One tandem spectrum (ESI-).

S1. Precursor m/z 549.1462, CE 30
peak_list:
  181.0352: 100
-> Unassigned. Retention time: 6.6 min.

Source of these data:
Organism or sample type: Homo sapiens
Mass spectrometer: Thermo Q Exactive Plus Orbitrap
Preparation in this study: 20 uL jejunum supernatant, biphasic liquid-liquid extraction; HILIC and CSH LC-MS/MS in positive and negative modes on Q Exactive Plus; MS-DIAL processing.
Method: HILIC, negative mode
Material: jejunum lumen supernatant
Time: time point 16
Run details: factor: Time point 16
Data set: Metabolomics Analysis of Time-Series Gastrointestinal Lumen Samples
